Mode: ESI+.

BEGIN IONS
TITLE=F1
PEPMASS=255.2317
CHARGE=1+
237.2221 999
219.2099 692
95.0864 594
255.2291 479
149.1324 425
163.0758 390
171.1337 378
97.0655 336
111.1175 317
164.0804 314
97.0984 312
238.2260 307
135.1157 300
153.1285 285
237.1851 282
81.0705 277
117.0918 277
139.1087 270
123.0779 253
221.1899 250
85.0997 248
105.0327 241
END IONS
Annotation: The ion is C16H31O2+. Confidence 1.00. Elutes at 1.7 min.
Possible structures for C16H30O2 [M+H]+ (probability): 5-hexadecanolide, CCCCCCCCCCCC1CCCC(=O)O1, p=23%; 7-decyloxepan-2-one, CCCCCCCCCCC1CCCCC(=O)O1, p=3%; other, p=74%
Annotated peaks: 255.2291 = C16H31O2+ (precursor); 237.2221 = C16H29O+ (H2O lost); 221.1899 = C15H25O+ (CH6O lost); 219.2099 = C16H27+ (2 H2O lost); 153.1285 = C10H17O+ (C6H14O lost); 135.1157 = C10H15+ (C6H16O2 lost); 117.0918 = C6H13O2+ (C10H18 lost); 111.1175 = C8H15+ (C8H16O2 lost); 97.0655 = C6H9O+ (C10H22O lost); 95.0864 = C7H11+ (C9H20O2 lost); 85.0997 = C6H13+ (C10H18O2 lost); 81.0705 = C6H9+ (C10H22O2 lost)

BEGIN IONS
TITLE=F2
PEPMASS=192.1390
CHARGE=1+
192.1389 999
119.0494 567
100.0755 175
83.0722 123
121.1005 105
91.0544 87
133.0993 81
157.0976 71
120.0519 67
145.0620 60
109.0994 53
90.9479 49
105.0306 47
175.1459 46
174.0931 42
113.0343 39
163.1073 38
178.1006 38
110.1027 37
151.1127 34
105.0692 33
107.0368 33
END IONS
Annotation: C12H18NO+; most likely C12H17NO as [M+H]+. No structure assigned. Class: Benzene and substituted derivatives. Confidence 1.00. Elutes at 1.6 min.
Possible structures for C12H17NO [M+H]+ (probability): DEET, CCN(CC)C(=O)c1cccc(C)c1, p=32%; N,N-diethyl-2-methylbenzamide, CCN(CC)C(=O)c1ccccc1C, p=4%; other, p=64%
Annotated peaks: 192.1389 = C12H18NO+ (precursor); 151.1127 = C10H15O+ (C2H3N lost); 121.1005 = C9H13+ (C3H5NO lost); 119.0494 = C8H7O+ (C4H11N lost); 105.0692 = C8H9+ (C4H9NO lost); 100.0755 = C5H10NO+ (C7H8 lost); 91.0544 = C7H7+ (C5H11NO lost)

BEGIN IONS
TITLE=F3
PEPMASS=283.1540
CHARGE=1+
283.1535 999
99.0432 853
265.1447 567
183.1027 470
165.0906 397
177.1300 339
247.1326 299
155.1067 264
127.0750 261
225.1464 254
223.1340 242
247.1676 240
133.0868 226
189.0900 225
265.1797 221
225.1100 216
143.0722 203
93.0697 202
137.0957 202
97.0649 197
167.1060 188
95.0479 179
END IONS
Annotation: C15H23O5+; most likely C15H22O5 as [M+H]+. No structure assigned. Confidence 0.84. Elutes at 1.4 min.
Possible structures for C15H22O5 [M+H]+ (probability): artemisinin, CC1CCC2C(C)C(=O)OC3OC4(C)CCC1C32OO4, p=45%; Pleurospiroketal A, C=C1C2CCC(C)(O)C(O)C2OC12OC(C)(C)CC2=O, p=19%; CC1COC2OC3(C)CCC4C(C)C(=O)CC1C24OO3, p=7%; CC1CCC2C(C)(C=O)OC3OC4(C)CCC1C32OO4, p=6%; CC1CCC2C(C)C(=O)OC3OC(C)C4CC1C32OO4, p=5%; other, p=18%
Annotated peaks: 283.1535 = C15H23O5+ (precursor); 265.1447 = C15H21O4+ (H2O lost); 247.1326 = C15H19O3+ (2 H2O lost); 223.1340 = C13H19O3+ (C2H4O2 lost); 189.0900 = C12H13O2+ (C3H10O3 lost); 183.1027 = C10H15O3+ (C5H8O2 lost); 167.1060 = C10H15O2+ (C5H8O3 lost); 165.0906 = C10H13O2+ (C5H10O3 lost); 155.1067 = C9H15O2+ (C6H8O3 lost); 137.0957 = C9H13O+ (C6H10O4 lost); 133.0868 = C6H13O3+ (C9H10O2 lost); 127.0750 = C7H11O2+ (C8H12O3 lost); 99.0432 = C5H7O2+ (C10H16O3 lost); 97.0649 = C6H9O+ (C9H14O4 lost); 95.0479 = C6H7O+ (C9H16O4 lost); 93.0697 = C7H9+ (C8H14O5 lost)

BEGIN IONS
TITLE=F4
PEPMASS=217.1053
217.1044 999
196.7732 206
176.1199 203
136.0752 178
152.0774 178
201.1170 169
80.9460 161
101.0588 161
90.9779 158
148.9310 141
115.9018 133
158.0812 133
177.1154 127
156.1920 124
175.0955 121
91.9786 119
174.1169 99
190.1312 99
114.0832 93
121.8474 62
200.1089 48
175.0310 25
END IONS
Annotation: No confident match or formula. Elutes at 6.7 min.

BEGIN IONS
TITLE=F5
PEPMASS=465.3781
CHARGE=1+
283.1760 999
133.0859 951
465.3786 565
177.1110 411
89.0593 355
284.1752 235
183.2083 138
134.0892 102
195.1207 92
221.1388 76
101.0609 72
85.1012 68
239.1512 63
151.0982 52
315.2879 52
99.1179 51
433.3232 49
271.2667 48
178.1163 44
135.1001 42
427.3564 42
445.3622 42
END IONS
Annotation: C25H53O7+; most likely C25H52O7 as [M+H]+. No structure assigned. Confidence 0.97. Elutes at 2.0 min.
Possible structures for C25H52O7 [M+H]+ (probability): CCCCCCCCCCCCCOCCOCCOCCOCCOCCOCCO, p=34%; CC(C)CCCCCCCCCCOCCOCCOCCOCCOCCOCCO, p=13%; other, p=53%
Annotated peaks: 465.3786 = C25H53O7+ (precursor); 315.2879 = C19H39O3+ (C6H14O4 lost); 283.1760 = C12H27O7+ (C13H26 lost); 239.1512 = C10H23O6+; 101.0609 = C5H9O2+; 99.1179 = C7H15+; 85.1012 = C6H13+

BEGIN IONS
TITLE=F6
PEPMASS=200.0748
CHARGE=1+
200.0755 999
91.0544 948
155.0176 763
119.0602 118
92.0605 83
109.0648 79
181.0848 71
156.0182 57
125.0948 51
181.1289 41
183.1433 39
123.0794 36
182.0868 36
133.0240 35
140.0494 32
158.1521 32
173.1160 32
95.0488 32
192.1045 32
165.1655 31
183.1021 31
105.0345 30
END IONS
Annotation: The ion is C9H14NO2S+. Class: Benzene and substituted derivatives. Confidence 1.00. Elutes at 1.5 min.
Annotated peaks: 200.0755 = C9H14NO2S+ (precursor); 155.0176 = C7H7O2S+ (C2H7N lost); 125.0948 = C8H13O+ (CHNOS lost); 109.0648 = C7H9O+ (C2H5NOS lost); 91.0544 = C7H7+ (C2H7NO2S lost)

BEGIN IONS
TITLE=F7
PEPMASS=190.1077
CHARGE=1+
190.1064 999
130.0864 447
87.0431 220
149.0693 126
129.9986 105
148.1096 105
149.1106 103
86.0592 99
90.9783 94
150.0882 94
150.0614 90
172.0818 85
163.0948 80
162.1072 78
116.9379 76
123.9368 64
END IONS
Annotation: The ion is C8H16NO4+. Confidence 0.94. Elutes at 8.5 min.
Annotated peaks: 190.1064 = C8H16NO4+ (precursor); 130.0864 = C6H12NO2+ (C2H4O2 lost); 87.0431 = C4H7O2+ (C4H9NO2 lost); 86.0592 = C4H8NO+ (C4H8O3 lost)

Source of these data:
Sample origin: Homo sapiens
Instrument: maXis (Bruker Daltonics maXis series)
Preparation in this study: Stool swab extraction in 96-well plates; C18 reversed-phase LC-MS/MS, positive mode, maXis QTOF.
Run details: material: human stool
Dataset: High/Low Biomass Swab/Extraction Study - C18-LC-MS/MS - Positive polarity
